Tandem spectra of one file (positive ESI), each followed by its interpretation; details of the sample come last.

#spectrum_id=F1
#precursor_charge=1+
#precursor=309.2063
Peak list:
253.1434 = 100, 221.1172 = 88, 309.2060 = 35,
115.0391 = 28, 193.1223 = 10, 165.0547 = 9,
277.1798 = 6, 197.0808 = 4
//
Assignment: Likely formula C18H28O4 ([M+H]+, ion C18H29O4+). Eluted at 717 s.
Fragment ions: 115.0391 C5H7O3+ loss of C13H22O | 165.0547 C9H9O3+ loss of C9H20O | 193.1223 C12H17O2+ loss of C6H12O2 | 197.0808 C10H13O4+ loss of C8H16 | 221.1172 C13H17O3+ loss of C5H12O | 253.1434 C14H21O4+ loss of C4H8 | 277.1798 C17H25O3+ loss of CH4O | 309.2060 precursor

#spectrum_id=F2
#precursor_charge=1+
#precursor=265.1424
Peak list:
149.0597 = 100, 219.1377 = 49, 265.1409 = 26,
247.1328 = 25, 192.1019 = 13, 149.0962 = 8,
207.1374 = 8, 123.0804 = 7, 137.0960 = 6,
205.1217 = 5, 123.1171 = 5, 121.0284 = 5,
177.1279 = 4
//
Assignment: The ion is C15H21O4+. Eluted at 273 s.
Fragment ions: 121.0284 C7H5O2+ loss of C8H16O2 | 123.0804 C8H11O+ loss of C7H10O3 | 123.1171 C9H15+ loss of C6H6O4 | 137.0960 C9H13O+ loss of C6H8O3 | 149.0597 C9H9O2+ loss of C6H12O2 | 149.0962 C10H13O+ loss of C5H8O3 | 177.1279 C12H17O+ loss of C3H4O3 | 205.1217 C13H17O2+ loss of C2H4O2 | 207.1374 C13H19O2+ loss of C2H2O2 | 219.1377 C14H19O2+ loss of CH2O2 | 247.1328 C15H19O3+ loss of H2O | 265.1409 precursor

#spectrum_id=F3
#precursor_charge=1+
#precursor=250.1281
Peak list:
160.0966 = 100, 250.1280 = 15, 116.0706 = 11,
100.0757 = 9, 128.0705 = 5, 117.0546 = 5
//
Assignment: Likely formula C10H19NO6 ([M+H]+, ion C10H20NO6+). Eluted at 286 s.
Fragment ions: 100.0757 C5H10NO+ loss of C5H10O5 | 116.0706 C5H10NO2+ loss of C5H10O4 | 117.0546 C5H9O3+ loss of C5H11NO3 | 128.0705 C6H10NO2+ loss of C4H10O4 | 160.0966 C7H14NO3+ loss of C3H6O3 | 250.1280 precursor

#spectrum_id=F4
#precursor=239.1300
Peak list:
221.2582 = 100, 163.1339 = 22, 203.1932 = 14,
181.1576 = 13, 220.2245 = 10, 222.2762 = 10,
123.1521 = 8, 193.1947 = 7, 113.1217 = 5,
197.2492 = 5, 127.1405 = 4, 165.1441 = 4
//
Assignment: No confident match or formula. Eluted at 405 s.

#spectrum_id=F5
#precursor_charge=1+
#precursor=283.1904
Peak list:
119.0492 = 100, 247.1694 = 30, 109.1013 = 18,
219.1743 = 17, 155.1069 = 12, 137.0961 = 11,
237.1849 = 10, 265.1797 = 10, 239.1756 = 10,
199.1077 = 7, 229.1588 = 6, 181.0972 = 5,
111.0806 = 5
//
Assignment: The ion is C16H27O4+. Eluted at 392 s.
Fragment ions: 109.1013 C8H13+ loss of C8H14O4 | 111.0806 C7H11O+ loss of C9H16O3 | 119.0492 C8H7O+ loss of C8H20O3 | 137.0961 C9H13O+ loss of C7H14O3 | 155.1069 C9H15O2+ loss of C7H12O2 | 219.1743 C15H23O+ loss of CH2O2 + H2O | 229.1588 C16H21O+ loss of 3 H2O | 237.1849 C15H25O2+ loss of CH2O2 | 247.1694 C16H23O2+ loss of 2 H2O | 265.1797 C16H25O3+ loss of H2O

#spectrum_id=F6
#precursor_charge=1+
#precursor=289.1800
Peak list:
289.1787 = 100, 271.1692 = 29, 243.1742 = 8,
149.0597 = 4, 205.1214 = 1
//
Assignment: Likely formula C18H24O3 ([M+H]+, ion C18H25O3+). Eluted at 666 s.
Fragment ions: 149.0597 C9H9O2+ loss of C9H16O | 205.1214 C13H17O2+ loss of C5H8O | 243.1742 C17H23O+ loss of CH2O2 | 271.1692 C18H23O2+ loss of H2O | 289.1787 precursor

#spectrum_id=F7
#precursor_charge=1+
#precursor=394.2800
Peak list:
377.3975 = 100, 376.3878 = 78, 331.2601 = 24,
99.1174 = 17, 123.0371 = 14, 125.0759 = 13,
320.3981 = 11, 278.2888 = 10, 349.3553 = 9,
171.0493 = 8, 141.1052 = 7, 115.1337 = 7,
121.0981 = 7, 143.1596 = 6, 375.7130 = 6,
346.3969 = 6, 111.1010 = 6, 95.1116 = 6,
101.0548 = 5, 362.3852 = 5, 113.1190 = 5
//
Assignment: No annotation. Eluted at 352 s.

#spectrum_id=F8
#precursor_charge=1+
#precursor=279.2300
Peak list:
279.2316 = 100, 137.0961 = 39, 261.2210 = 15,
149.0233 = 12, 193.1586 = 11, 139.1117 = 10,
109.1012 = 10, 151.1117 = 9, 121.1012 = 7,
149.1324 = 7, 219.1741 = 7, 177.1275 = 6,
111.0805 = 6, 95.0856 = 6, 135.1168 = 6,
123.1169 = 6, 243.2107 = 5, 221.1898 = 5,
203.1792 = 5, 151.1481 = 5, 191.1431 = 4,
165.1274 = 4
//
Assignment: The ion is C18H31O2+. Eluted at 690 s.
Fragment ions: 95.0856 C7H11+ loss of C11H20O2 | 109.1012 C8H13+ loss of C10H18O2 | 111.0805 C7H11O+ loss of C11H20O | 121.1012 C9H13+ loss of C9H18O2 | 123.1169 C9H15+ loss of C9H16O2 | 135.1168 C10H15+ loss of C8H16O2 | 137.0961 C9H13O+ loss of C9H18O | 139.1117 C9H15O+ loss of C9H16O | 149.1324 C11H17+ loss of C7H14O2 | 151.1117 C10H15O+ loss of C8H16O | 151.1481 C11H19+ loss of C7H12O2 | 165.1274 C11H17O+ loss of C7H14O | 177.1275 C12H17O+ loss of C6H14O | 191.1431 C13H19O+ loss of C5H12O | 193.1586 C13H21O+ loss of C5H10O | 203.1792 C15H23+ loss of C3H8O2 | 219.1741 C15H23O+ loss of C3H8O | 221.1898 C15H25O+ loss of C3H6O | 243.2107 C18H27+ loss of 2 H2O | 261.2210 C18H29O+ loss of H2O | 279.2316 precursor

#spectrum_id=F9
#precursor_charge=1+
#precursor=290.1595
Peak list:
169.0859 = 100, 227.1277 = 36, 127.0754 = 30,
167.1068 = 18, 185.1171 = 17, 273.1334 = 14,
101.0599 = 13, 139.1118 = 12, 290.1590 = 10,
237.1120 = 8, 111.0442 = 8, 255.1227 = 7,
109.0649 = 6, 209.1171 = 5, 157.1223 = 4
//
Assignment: The ion is C13H24NO6+. Eluted at 194 s.
Fragment ions: 101.0599 C5H9O2+ loss of C8H15NO4 | 109.0649 C7H9O+ loss of C6H15NO5 | 111.0442 C6H7O2+ loss of C7H17NO4 | 127.0754 C7H11O2+ loss of C6H13NO4 | 139.1118 C9H15O+ loss of C4H9NO5 | 157.1223 C9H17O2+ loss of C4H7NO4 | 167.1068 C10H15O2+ loss of C3H9NO4 | 169.0859 C9H13O3+ loss of C4H11NO3 | 185.1171 C10H17O3+ loss of C3H7NO3 | 209.1171 C12H17O3+ loss of CH7NO3 | 227.1277 C12H19O4+ loss of CH5NO2 | 237.1120 C13H17O4+ loss of 2 H2O + NH3 | 255.1227 C13H19O5+ loss of H2O + NH3 | 273.1334 C13H21O6+ loss of NH3 | 290.1590 precursor

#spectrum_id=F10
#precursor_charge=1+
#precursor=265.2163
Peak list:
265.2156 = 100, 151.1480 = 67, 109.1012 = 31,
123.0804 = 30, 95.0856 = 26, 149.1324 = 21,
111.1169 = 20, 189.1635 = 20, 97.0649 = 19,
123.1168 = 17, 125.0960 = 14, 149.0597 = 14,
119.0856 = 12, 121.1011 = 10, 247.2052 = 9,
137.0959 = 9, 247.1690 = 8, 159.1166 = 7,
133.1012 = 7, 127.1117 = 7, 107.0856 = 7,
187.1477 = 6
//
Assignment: The ion is C17H29O2+. Eluted at 550 s.
Fragment ions: 95.0856 C7H11+ loss of C10H18O2 | 97.0649 C6H9O+ loss of C11H20O | 107.0856 C8H11+ loss of C9H18O2 | 109.1012 C8H13+ loss of C9H16O2 | 111.1169 C8H15+ loss of C9H14O2 | 119.0856 C9H11+ loss of C8H18O2 | 121.1011 C9H13+ loss of C8H16O2 | 123.0804 C8H11O+ loss of C9H18O | 123.1168 C9H15+ loss of C8H14O2 | 125.0960 C8H13O+ loss of C9H16O | 127.1117 C8H15O+ loss of C9H14O | 133.1012 C10H13+ loss of C7H16O2 | 137.0959 C9H13O+ loss of C8H16O | 149.1324 C11H17+ loss of C6H12O2 | 151.1480 C11H19+ loss of C6H10O2 | 187.1477 C14H19+ loss of C3H10O2 | 189.1635 C14H21+ loss of C3H8O2 | 247.2052 C17H27O+ loss of H2O | 265.2156 precursor

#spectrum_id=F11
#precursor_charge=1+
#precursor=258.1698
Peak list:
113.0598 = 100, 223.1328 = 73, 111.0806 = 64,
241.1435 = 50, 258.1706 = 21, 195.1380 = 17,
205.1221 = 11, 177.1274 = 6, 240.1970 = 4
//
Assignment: The ion is C13H24NO4+. Eluted at 304 s.
Fragment ions: 111.0806 C7H11O+ loss of C6H13NO3 | 113.0598 C6H9O2+ loss of C7H15NO2 | 177.1274 C12H17O+ loss of CH7NO3 | 195.1380 C12H19O2+ loss of CH5NO2 | 205.1221 C13H17O2+ loss of 2 H2O + NH3 | 223.1328 C13H19O3+ loss of H2O + NH3 | 241.1435 C13H21O4+ loss of NH3 | 258.1706 precursor

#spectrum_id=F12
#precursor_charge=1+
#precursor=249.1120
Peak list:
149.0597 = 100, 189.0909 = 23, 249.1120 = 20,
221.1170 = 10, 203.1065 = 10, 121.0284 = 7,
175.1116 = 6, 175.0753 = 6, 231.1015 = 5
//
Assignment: The ion is C14H17O4+. Eluted at 358 s.
Fragment ions: 121.0284 C7H5O2+ loss of C7H12O2 | 149.0597 C9H9O2+ loss of C5H8O2 | 175.0753 C11H11O2+ loss of C3H6O2 | 175.1116 C12H15O+ loss of C2H2O3 | 189.0909 C12H13O2+ loss of C2H4O2 | 203.1065 C13H15O2+ loss of CH2O2 | 221.1170 C13H17O3+ loss of CO | 231.1015 C14H15O3+ loss of H2O | 249.1120 precursor

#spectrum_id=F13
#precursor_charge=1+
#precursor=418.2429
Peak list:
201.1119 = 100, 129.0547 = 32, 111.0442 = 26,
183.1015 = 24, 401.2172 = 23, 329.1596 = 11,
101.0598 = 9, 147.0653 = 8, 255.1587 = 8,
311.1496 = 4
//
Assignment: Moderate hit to (AA-BD)2 cylic, C1CCOC(=O)CCCCC(=O)OCCCCOC(=O)CCCCC(=O)OC1; C20H32O8 as [M+NH4]+. The formula is firmer than the structure. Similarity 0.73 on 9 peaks. Eluted at 453 s.
Fragment ions: 101.0598 C5H9O2+ | 111.0442 C6H7O2+ | 129.0547 C6H9O3+ | 147.0653 C6H11O4+ | 183.1015 C10H15O3+ | 201.1119 C10H17O4+ | 255.1587 C14H23O4+ loss of C6H13NO4 | 401.2172 C20H33O8+ loss of NH3

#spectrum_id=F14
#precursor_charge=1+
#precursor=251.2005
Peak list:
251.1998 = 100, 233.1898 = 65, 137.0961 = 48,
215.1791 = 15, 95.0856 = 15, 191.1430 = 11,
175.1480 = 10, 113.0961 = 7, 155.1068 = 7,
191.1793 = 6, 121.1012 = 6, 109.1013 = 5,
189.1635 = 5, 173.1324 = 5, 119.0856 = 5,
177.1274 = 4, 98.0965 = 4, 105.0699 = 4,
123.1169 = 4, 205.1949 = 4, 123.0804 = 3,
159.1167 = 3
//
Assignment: The ion is C16H27O2+. Eluted at 778 s.
Fragment ions: 95.0856 C7H11+ loss of C9H16O2 | 105.0699 C8H9+ loss of C8H18O2 | 109.1013 C8H13+ loss of C8H14O2 | 113.0961 C7H13O+ loss of C9H14O | 119.0856 C9H11+ loss of C7H16O2 | 121.1012 C9H13+ loss of C7H14O2 | 123.0804 C8H11O+ loss of C8H16O | 123.1169 C9H15+ loss of C7H12O2 | 137.0961 C9H13O+ loss of C7H14O | 155.1068 C9H15O2+ loss of C7H12 | 173.1324 C13H17+ loss of C3H10O2 | 175.1480 C13H19+ loss of C3H8O2 | 177.1274 C12H17O+ loss of C4H10O | 189.1635 C14H21+ loss of C2H6O2 | 191.1430 C13H19O+ loss of C3H8O | 191.1793 C14H23+ loss of C2H4O2 | 205.1949 C15H25+ loss of CH2O2 | 215.1791 C16H23+ loss of 2 H2O | 233.1898 C16H25O+ loss of H2O | 251.1998 precursor

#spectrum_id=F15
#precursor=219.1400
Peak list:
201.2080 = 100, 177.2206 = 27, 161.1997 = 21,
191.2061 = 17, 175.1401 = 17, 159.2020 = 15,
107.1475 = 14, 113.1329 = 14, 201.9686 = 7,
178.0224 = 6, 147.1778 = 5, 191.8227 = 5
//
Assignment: No annotation. Eluted at 456 s.

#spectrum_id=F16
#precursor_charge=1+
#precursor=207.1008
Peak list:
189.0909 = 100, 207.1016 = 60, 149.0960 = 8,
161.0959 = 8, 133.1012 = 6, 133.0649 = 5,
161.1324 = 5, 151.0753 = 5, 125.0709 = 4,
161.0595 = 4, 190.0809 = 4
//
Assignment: Likely formula C12H14O3 ([M+H]+, ion C12H15O3+). Eluted at 427 s.
Fragment ions: 133.0649 C9H9O+ loss of C3H6O2 | 133.1012 C10H13+ loss of C2H2O3 | 149.0960 C10H13O+ loss of C2H2O2 | 151.0753 C9H11O2+ loss of C3H4O | 161.0595 C10H9O2+ loss of C2H6O | 161.0959 C11H13O+ loss of CH2O2 | 189.0909 C12H13O2+ loss of H2O | 207.1016 precursor

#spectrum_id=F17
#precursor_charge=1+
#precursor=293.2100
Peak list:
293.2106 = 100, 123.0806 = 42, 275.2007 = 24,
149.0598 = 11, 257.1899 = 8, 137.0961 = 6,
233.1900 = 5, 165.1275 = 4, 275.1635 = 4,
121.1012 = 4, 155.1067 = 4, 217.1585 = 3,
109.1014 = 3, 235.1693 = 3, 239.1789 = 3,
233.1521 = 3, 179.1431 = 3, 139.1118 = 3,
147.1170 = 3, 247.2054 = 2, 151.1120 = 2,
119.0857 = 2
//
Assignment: The ion is C18H29O3+. Eluted at 458 s.
Fragment ions: 109.1014 C8H13+ loss of C10H16O3 | 119.0857 C9H11+ loss of C9H18O3 | 121.1012 C9H13+ loss of C9H16O3 | 123.0806 C8H11O+ loss of C10H18O2 | 137.0961 C9H13O+ loss of C9H16O2 | 139.1118 C9H15O+ loss of C9H14O2 | 147.1170 C11H15+ loss of C7H14O3 | 149.0598 C9H9O2+ loss of C9H20O | 151.1120 C10H15O+ loss of C8H14O2 | 155.1067 C9H15O2+ loss of C9H14O | 165.1275 C11H17O+ loss of C7H12O2 | 179.1431 C12H19O+ loss of C6H10O2 | 217.1585 C15H21O+ loss of C3H8O2 | 233.1900 C16H25O+ loss of C2H4O2 | 235.1693 C15H23O2+ loss of C3H6O | 239.1789 C18H23+ loss of 3 H2O | 247.2054 C17H27O+ loss of CH2O2 | 257.1899 C18H25O+ loss of 2 H2O | 275.2007 C18H27O2+ loss of H2O | 293.2106 precursor

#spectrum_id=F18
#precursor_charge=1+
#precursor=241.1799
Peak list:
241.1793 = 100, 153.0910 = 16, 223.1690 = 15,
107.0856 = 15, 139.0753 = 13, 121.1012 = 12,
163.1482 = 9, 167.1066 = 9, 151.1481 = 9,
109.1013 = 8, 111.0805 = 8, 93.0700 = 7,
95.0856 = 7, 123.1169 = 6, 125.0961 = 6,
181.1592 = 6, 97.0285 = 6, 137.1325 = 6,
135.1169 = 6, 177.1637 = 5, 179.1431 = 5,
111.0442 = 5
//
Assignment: The ion is C14H25O3+. Eluted at 543 s.
Fragment ions: 93.0700 C7H9+ loss of C7H16O3 | 95.0856 C7H11+ loss of C7H14O3 | 97.0285 C5H5O2+ loss of C9H20O | 107.0856 C8H11+ loss of C6H14O3 | 109.1013 C8H13+ loss of C6H12O3 | 111.0442 C6H7O2+ loss of C8H18O | 111.0805 C7H11O+ loss of C7H14O2 | 121.1012 C9H13+ loss of C5H12O3 | 123.1169 C9H15+ loss of C5H10O3 | 125.0961 C8H13O+ loss of C6H12O2 | 135.1169 C10H15+ loss of C4H10O3 | 137.1325 C10H17+ loss of C4H8O3 | 139.0753 C8H11O2+ loss of C6H14O | 151.1481 C11H19+ loss of C3H6O3 | 153.0910 C9H13O2+ loss of C5H12O | 163.1482 C12H19+ loss of C2H6O3 | 167.1066 C10H15O2+ loss of C4H10O | 177.1637 C13H21+ loss of CH2O2 + H2O | 179.1431 C12H19O+ loss of C2H6O2 | 181.1592 C12H21O+ loss of C2H4O2 | 223.1690 C14H23O2+ loss of H2O | 241.1793 precursor

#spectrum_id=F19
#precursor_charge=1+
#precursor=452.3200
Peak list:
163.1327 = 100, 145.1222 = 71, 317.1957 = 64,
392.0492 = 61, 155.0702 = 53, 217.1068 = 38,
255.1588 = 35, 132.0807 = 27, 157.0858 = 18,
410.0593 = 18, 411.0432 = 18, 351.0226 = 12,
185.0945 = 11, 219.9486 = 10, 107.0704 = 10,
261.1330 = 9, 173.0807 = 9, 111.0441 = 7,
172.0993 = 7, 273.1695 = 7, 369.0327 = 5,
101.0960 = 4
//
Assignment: The ion is C22H46NO8+. Eluted at 682 s.
Fragment ions: 101.0960 C6H13O+ | 107.0704 C4H11O3+ | 111.0441 C6H7O2+ | 145.1222 C8H17O2+ | 155.0702 C8H11O3+ | 157.0858 C8H13O3+ | 163.1327 C8H19O3+ | 173.0807 C8H13O4+ | 217.1068 C10H17O5+

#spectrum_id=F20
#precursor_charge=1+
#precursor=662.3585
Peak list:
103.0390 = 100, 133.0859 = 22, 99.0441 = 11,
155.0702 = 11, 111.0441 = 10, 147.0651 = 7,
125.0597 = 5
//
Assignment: Likely formula C28H52O16 ([M+NH4]+, ion C28H56NO16+). Eluted at 251 s.
Fragment ions: 99.0441 C5H7O2+ | 103.0390 C4H7O3+ | 111.0441 C6H7O2+ | 125.0597 C7H9O2+ | 133.0859 C6H13O3+ | 147.0651 C6H11O4+ | 155.0702 C8H11O3+
Ranked candidates for C28H52O16 [M+NH4]+: 0.10 O=C(O)CCCCC(=O)OCCOCCOCCOCCOCCOCCOCCOCCOCCOCCOCC(=O)O | 0.90 something else

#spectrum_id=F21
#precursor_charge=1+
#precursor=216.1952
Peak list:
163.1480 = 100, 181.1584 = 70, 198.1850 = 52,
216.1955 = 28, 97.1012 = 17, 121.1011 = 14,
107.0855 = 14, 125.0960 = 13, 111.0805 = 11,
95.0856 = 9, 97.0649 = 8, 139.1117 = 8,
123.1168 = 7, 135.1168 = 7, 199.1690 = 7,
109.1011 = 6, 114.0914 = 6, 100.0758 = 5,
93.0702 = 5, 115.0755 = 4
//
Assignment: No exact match. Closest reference: 3-hydroxylauric acid, CCCCCCCCCC(O)CC(=O)O ([M+H]+ 217.1798), shifted by -0.9840 (+HN -O). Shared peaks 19, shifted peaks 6. Formula C12H25NO2, [M+H]+. Probably O replaced by NH (such as acid to amide); the site is not known. The link is tentative. Eluted at 328 s.
Fragment ions: 93.0702 C7H9+ loss of C5H17NO2 | 95.0856 C7H11+ loss of C5H15NO2 | 97.0649 C6H9O+ loss of C6H17NO | 97.1012 C7H13+ loss of C5H13NO2 | 100.0758 C5H10NO+ loss of C7H16O | 107.0855 C8H11+ loss of C4H15NO2 | 109.1011 C8H13+ loss of C4H13NO2 | 111.0805 C7H11O+ loss of C5H15NO | 114.0914 C6H12NO+ loss of C6H14O | 115.0755 C6H11O2+ loss of C6H15N | 121.1011 C9H13+ loss of C3H13NO2 | 123.1168 C9H15+ loss of C3H11NO2 | 135.1168 C10H15+ loss of C2H11NO2 | 139.1117 C9H15O+ loss of C3H11NO | 163.1480 C12H19+ loss of 2 H2O + NH3 | 181.1584 C12H21O+ loss of H2O + NH3 | 198.1850 C12H24NO+ loss of H2O | 199.1690 C12H23O2+ loss of NH3 | 216.1955 precursor

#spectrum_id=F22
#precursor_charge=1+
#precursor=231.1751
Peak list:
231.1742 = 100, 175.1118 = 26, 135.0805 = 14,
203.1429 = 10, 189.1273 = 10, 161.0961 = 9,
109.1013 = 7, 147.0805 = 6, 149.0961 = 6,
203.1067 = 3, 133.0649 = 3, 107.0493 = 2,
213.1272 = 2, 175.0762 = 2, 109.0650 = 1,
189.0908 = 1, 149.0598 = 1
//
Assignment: The ion is C16H23O+. Eluted at 597 s.
Fragment ions: 107.0493 C7H7O+ loss of C9H16 | 109.0650 C7H9O+ loss of C9H14 | 109.1013 C8H13+ loss of C8H10O | 133.0649 C9H9O+ loss of C7H14 | 135.0805 C9H11O+ loss of C7H12 | 147.0805 C10H11O+ loss of C6H12 | 149.0961 C10H13O+ loss of C6H10 | 161.0961 C11H13O+ loss of C5H10 | 175.1118 C12H15O+ loss of C4H8 | 189.1273 C13H17O+ loss of C3H6 | 203.1429 C14H19O+ loss of C2H4 | 231.1742 precursor

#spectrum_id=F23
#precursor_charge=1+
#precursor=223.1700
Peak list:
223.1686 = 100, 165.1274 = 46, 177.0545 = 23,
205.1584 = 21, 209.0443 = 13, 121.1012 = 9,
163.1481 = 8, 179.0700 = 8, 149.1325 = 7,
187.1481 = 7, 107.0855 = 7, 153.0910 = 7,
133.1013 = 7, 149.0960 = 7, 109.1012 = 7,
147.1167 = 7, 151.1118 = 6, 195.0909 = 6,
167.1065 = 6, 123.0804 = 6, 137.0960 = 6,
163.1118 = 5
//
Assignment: The ion is C14H23O2+. Eluted at 450 s.
Fragment ions: 107.0855 C8H11+ loss of C6H12O2 | 109.1012 C8H13+ loss of C6H10O2 | 121.1012 C9H13+ loss of C5H10O2 | 123.0804 C8H11O+ loss of C6H12O | 133.1013 C10H13+ loss of C4H10O2 | 137.0960 C9H13O+ loss of C5H10O | 147.1167 C11H15+ loss of C3H8O2 | 149.0960 C10H13O+ loss of C4H10O | 149.1325 C11H17+ loss of C3H6O2 | 151.1118 C10H15O+ loss of C4H8O | 153.0910 C9H13O2+ loss of C5H10 | 163.1118 C11H15O+ loss of C3H8O | 163.1481 C12H19+ loss of C2H4O2 | 165.1274 C11H17O+ loss of C3H6O | 167.1065 C10H15O2+ loss of C4H8 | 187.1481 C14H19+ loss of 2 H2O | 205.1584 C14H21O+ loss of H2O | 223.1686 precursor

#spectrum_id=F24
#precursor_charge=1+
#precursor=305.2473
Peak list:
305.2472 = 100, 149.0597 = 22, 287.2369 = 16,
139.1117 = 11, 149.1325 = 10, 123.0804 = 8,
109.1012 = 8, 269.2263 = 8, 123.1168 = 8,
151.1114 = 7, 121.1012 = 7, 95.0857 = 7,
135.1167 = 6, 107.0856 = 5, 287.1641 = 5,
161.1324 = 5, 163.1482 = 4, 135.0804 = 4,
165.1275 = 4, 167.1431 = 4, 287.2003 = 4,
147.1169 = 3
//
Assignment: Likely formula C20H32O2 ([M+H]+, ion C20H33O2+). Eluted at 619 s.
Fragment ions: 95.0857 C7H11+ | 107.0856 C8H11+ loss of C12H22O2 | 109.1012 C8H13+ loss of C12H20O2 | 121.1012 C9H13+ loss of C11H20O2 | 123.0804 C8H11O+ loss of C12H22O | 123.1168 C9H15+ loss of C11H18O2 | 135.0804 C9H11O+ loss of C11H22O | 135.1167 C10H15+ loss of C10H18O2 | 139.1117 C9H15O+ loss of C11H18O | 147.1169 C11H15+ loss of C9H18O2 | 149.0597 C9H9O2+ loss of C11H24 | 149.1325 C11H17+ loss of C9H16O2 | 151.1114 C10H15O+ loss of C10H18O | 161.1324 C12H17+ loss of C8H16O2 | 163.1482 C12H19+ loss of C8H14O2 | 165.1275 C11H17O+ loss of C9H16O | 167.1431 C11H19O+ loss of C9H14O | 269.2263 C20H29+ loss of 2 H2O | 287.2369 C20H31O+ loss of H2O | 305.2472 precursor
Ranked candidates for C20H32O2 [M+H]+: 0.05 CC1=CC=C(C(C)C)CCC(C)CC(=O)CC(C)CC(=O)C1 | 0.04 CC1=CC=C(C(C)C)CCC2(C)OC2CCC(C)CC(=O)C1 | 0.04 cladiellin (cladiella-6Z,11(17)-dien-3-ol), C=C1CCC(C(C)C)C2C1C1CC(C)=CCCC(C)(O)C2O1 | 0.87 something else

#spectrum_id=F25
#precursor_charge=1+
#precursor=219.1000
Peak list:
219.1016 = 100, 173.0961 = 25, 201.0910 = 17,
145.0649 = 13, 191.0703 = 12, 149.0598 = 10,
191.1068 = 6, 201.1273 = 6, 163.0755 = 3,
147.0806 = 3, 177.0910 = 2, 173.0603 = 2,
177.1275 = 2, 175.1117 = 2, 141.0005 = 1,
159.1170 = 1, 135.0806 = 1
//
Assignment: The ion is C13H15O3+. Eluted at 391 s.
Fragment ions: 135.0806 C9H11O+ loss of C4H4O2 | 145.0649 C10H9O+ loss of C3H6O2 | 147.0806 C10H11O+ loss of C3H4O2 | 149.0598 C9H9O2+ loss of C4H6O | 163.0755 C10H11O2+ loss of C3H4O | 173.0603 C11H9O2+ loss of C2H6O | 173.0961 C12H13O+ loss of CH2O2 | 175.1117 C12H15O+ loss of CO2 | 177.0910 C11H13O2+ loss of C2H2O | 191.0703 C11H11O3+ loss of C2H4 | 191.1068 C12H15O2+ loss of CO | 201.0910 C13H13O2+ loss of H2O | 219.1016 precursor

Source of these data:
Sample origin: Homo sapiens
MS platform: LTQ Orbitrap Velos
Treatment: icMERS-CoV infection
Material: primary human airway epithelial cells
Time: 12 h
Method: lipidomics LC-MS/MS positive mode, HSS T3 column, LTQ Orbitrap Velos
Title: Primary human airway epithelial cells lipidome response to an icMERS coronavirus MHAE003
